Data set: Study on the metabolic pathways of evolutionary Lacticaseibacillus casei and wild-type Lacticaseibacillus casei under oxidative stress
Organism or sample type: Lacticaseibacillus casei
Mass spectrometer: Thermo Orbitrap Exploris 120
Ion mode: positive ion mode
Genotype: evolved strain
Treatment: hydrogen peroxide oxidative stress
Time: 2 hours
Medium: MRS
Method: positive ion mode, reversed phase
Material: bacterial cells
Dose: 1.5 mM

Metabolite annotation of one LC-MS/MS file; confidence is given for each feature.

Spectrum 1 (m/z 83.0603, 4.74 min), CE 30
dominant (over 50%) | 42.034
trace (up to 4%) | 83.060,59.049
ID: Ion formula C4H7N2+; adduct and structure open. Confidence 0.99.
Assigned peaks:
  42.034 C2H4N+ (loss of C2H3N)
  83.060 C4H7N2+ precursor

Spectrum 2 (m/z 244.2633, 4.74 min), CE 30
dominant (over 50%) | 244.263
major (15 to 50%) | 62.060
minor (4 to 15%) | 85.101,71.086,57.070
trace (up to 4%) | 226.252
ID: Ion C15H34NO+, likely [M+H]+ of C15H33NO; structure open. Confidence 0.99.
Structure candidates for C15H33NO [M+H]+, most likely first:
  2-(tridecan-2-ylamino)ethanol, CCCCCCCCCCCC(C)NCCO, p=0.16
  none of these, p=0.84
Assigned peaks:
  57.070 C4H9+ (loss of C11H25NO)
  62.060 C2H8NO+ (loss of C13H26)
  71.086 C5H11+ (loss of C10H23NO)
  85.101 C6H13+ (loss of C9H21NO)
  244.263 C15H34NO+ precursor

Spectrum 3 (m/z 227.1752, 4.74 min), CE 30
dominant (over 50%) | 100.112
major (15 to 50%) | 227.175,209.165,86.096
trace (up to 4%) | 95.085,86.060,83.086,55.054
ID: Ion formula C12H23N2O2+; adduct and structure open. Confidence 0.99.
Assigned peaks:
  86.096 C5H12N+ (loss of C7H11NO2)
  100.112 C6H14N+ (loss of C6H9NO2)
  209.165 C12H21N2O+ (loss of H2O)
  227.175 C12H23N2O2+ precursor

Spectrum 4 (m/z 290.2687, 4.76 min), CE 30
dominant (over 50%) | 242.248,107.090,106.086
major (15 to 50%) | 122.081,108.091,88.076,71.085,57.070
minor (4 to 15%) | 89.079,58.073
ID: Ion formula C16H36NO3+; adduct and structure open. Confidence 0.96.
Structure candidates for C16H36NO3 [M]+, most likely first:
  dodecyl-hydroxy-bis(2-hydroxyethyl)azanium, CCCCCCCCCCCC[N+](O)(CCO)CCO, p=0.12
  none of these, p=0.88
Assigned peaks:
  57.070 C4H9+
  71.085 C5H11+
  88.076 C4H10NO+
  106.086 C4H12NO2+ (loss of C12H24O)
  122.081 C4H12NO3+ (loss of C12H24)
  242.248 C15H32NO+ (loss of CH4O2)

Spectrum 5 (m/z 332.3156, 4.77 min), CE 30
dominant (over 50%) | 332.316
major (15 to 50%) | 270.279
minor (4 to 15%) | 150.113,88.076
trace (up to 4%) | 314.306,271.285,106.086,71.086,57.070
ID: Ion C19H42NO3+, likely [M+H]+ of C19H41NO3; structure open. Confidence 0.83.
Structure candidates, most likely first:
  CCCCCCCCCCCCCN(CCO)CCOCCO as [M+H]+ (in silico), p=0.19
  tris(2-hydroxyethyl)-tridecylazanium, CCCCCCCCCCCCC[N+](CCO)(CCO)CCO as [M]+, p=0.08
  none of these, p=0.73
Assigned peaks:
  57.070 C4H9+
  71.086 C5H11+
  88.076 C4H10NO+
  150.113 C6H16NO3+ (loss of C13H26)
  270.279 C17H36NO+ (loss of C2H6O2)
  332.316 C19H42NO3+ precursor

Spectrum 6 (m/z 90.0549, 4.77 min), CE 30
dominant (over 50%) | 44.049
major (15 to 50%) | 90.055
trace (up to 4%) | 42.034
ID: Ion C3H8NO2+, likely [M+H]+ of C3H7NO2; structure open. Class: Carboxylic acids and derivatives. Confidence 0.99.
Structure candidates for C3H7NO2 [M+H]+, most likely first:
  Alanine, CC(N)C(=O)O, p=0.48
  Sarcosine, CNCC(=O)O, p=0.10
  beta-Alanine, NCCC(=O)O, p=0.05
  none of these, p=0.37
Assigned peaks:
  44.049 C2H6N+ (loss of CH2O2)
  90.055 C3H8NO2+ precursor

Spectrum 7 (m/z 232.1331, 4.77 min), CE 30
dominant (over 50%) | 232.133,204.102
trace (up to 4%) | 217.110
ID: Ion formula C14H18NO2+; adduct and structure open. Confidence 0.97.
Assigned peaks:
  204.102 C12H14NO2+ (loss of C2H4)
  232.133 C14H18NO2+ precursor

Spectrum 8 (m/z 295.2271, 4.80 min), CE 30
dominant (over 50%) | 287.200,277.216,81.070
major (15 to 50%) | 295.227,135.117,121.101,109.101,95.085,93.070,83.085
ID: Ion formula C18H31O3+; adduct and structure open. Confidence 0.99.
Assigned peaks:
  81.070 C6H9+
  83.085 C6H11+
  93.070 C7H9+
  95.085 C7H11+
  109.101 C8H13+ (loss of C10H18O3)
  121.101 C9H13+ (loss of C9H18O3)
  135.117 C10H15+ (loss of C8H16O3)
  277.216 C18H29O2+ (loss of H2O)
  295.227 C18H31O3+ precursor

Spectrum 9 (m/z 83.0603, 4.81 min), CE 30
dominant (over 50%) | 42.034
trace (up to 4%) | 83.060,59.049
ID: Ion formula C4H7N2+; adduct and structure open. Confidence 0.99.
Assigned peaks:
  42.034 C2H4N+ (loss of C2H3N)
  83.060 C4H7N2+ precursor

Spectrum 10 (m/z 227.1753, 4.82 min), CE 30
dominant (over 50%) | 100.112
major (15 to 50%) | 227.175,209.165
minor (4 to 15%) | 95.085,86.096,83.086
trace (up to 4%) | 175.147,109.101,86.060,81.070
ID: Ion formula C12H23N2O2+; adduct and structure open. Confidence 1.00.
Assigned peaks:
  83.086 C6H11+ (loss of C6H12N2O2)
  86.096 C5H12N+ (loss of C7H11NO2)
  95.085 C7H11+ (loss of C5H12N2O2)
  100.112 C6H14N+ (loss of C6H9NO2)
  209.165 C12H21N2O+ (loss of H2O)
  227.175 C12H23N2O2+ precursor

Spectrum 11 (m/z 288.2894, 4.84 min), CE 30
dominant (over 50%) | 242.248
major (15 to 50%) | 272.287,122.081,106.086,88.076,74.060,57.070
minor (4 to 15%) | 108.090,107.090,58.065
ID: Ion formula C17H38NO2+; adduct and structure open. Confidence 1.00.
Assigned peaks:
  57.070 C4H9+
  242.248 C15H32NO+ (loss of C2H6O)

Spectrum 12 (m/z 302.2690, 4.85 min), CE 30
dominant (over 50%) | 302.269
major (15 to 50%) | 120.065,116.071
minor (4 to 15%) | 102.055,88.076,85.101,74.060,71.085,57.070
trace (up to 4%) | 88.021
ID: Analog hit: a known compound | CCCCCCCC(C)NC(C(=O)O)C(C)O | [M+H]+ | delta +56.0626 | +C4H8. That gives C17H35NO3 ([M+H]+). The link is tentative.
Assigned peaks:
  57.070 C4H9+
  71.085 C5H11+
  74.060 C3H8NO+
  85.101 C6H13+
  102.055 C4H8NO2+
  120.065 C4H10NO3+ (loss of C13H26)
  302.269 C17H36NO3+ precursor

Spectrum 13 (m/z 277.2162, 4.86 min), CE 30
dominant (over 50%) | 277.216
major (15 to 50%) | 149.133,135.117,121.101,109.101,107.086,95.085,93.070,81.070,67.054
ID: Ion formula C18H29O2+; adduct and structure open. Confidence 1.00.
Assigned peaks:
  67.054 C5H7+
  81.070 C6H9+ (loss of C12H20O2)
  93.070 C7H9+ (loss of C11H20O2)
  95.085 C7H11+ (loss of C11H18O2)
  107.086 C8H11+ (loss of C10H18O2)
  109.101 C8H13+ (loss of C10H16O2)
  121.101 C9H13+ (loss of C9H16O2)
  135.117 C10H15+ (loss of C8H14O2)
  149.133 C11H17+ (loss of C7H12O2)
  277.216 C18H29O2+ precursor

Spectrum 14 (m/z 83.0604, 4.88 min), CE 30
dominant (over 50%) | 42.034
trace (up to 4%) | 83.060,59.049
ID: Ion formula C4H7N2+; adduct and structure open. Possibly formed in the source. Confidence 0.99.
Assigned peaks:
  42.034 C2H4N+ (loss of C2H3N)
  83.060 C4H7N2+ precursor

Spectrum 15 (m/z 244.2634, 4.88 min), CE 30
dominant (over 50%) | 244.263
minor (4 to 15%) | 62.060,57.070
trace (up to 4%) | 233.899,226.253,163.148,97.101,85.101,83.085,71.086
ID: Ion C15H34NO+, likely [M+H]+ of C15H33NO; structure open. Confidence 0.96.
Structure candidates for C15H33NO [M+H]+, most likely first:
  2-(tridecan-2-ylamino)ethanol, CCCCCCCCCCCC(C)NCCO, p=0.15
  none of these, p=0.85
Assigned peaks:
  57.070 C4H9+ (loss of C11H25NO)
  62.060 C2H8NO+ (loss of C13H26)
  71.086 C5H11+ (loss of C10H23NO)
  83.085 C6H11+ (loss of C9H23NO)
  85.101 C6H13+ (loss of C9H21NO)
  97.101 C7H13+ (loss of C8H21NO)
  226.253 C15H32N+ (loss of H2O)
  244.263 C15H34NO+ precursor

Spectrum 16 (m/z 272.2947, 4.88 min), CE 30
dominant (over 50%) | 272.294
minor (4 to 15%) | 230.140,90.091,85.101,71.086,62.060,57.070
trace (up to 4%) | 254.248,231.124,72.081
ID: Ion formula C17H38NO+; adduct and structure open. Confidence 1.00.
Assigned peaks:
  57.070 C4H9+
  62.060 C2H8NO+
  71.086 C5H11+
  72.081 C4H10N+
  85.101 C6H13+ (loss of C11H25NO)
  90.091 C4H12NO+ (loss of C13H26)
  272.294 C17H38NO+ precursor

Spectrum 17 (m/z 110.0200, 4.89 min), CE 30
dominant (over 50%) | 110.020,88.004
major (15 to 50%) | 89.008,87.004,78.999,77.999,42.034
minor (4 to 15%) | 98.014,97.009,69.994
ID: No annotation.

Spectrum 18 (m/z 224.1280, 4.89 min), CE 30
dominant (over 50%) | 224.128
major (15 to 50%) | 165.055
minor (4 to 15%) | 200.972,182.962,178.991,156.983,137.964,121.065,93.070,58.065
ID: Ion formula C12H18NO3+; adduct and structure open. Confidence 1.00.
Assigned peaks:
  58.065 C3H8N+ (loss of C9H10O3)
  93.070 C7H9+ (loss of C5H9NO3)
  121.065 C8H9O+ (loss of C4H9NO2)
  165.055 C9H9O3+ (loss of C3H9N)
  224.128 C12H18NO3+ precursor

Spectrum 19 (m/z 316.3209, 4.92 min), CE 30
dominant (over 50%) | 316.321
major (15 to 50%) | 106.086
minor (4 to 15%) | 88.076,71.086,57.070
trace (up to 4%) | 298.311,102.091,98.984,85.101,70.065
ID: Ion formula C19H42NO2+; adduct and structure open. Confidence 1.00.
Assigned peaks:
  57.070 C4H9+
  71.086 C5H11+
  85.101 C6H13+
  316.321 C19H42NO2+ precursor

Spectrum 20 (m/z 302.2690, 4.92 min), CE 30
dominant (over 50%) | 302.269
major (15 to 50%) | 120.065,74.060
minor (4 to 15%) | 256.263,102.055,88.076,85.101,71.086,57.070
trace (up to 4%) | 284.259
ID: Level 3: related to the [M+H]+ ion of a known compound, CCCCCCCCC(C)NC(C(=O)O)C(C)O, with +C3H6 (+42.0470 Da). Likely C17H35NO3, observed as [M+H]+. The link is tentative.
Assigned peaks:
  57.070 C4H9+
  71.086 C5H11+
  74.060 C3H8NO+
  85.101 C6H13+
  102.055 C4H8NO2+
  120.065 C4H10NO3+ (loss of C13H26)
  256.263 C16H34NO+ (loss of CH2O2)
  284.259 C17H34NO2+ (loss of H2O)
  302.269 C17H36NO3+ precursor
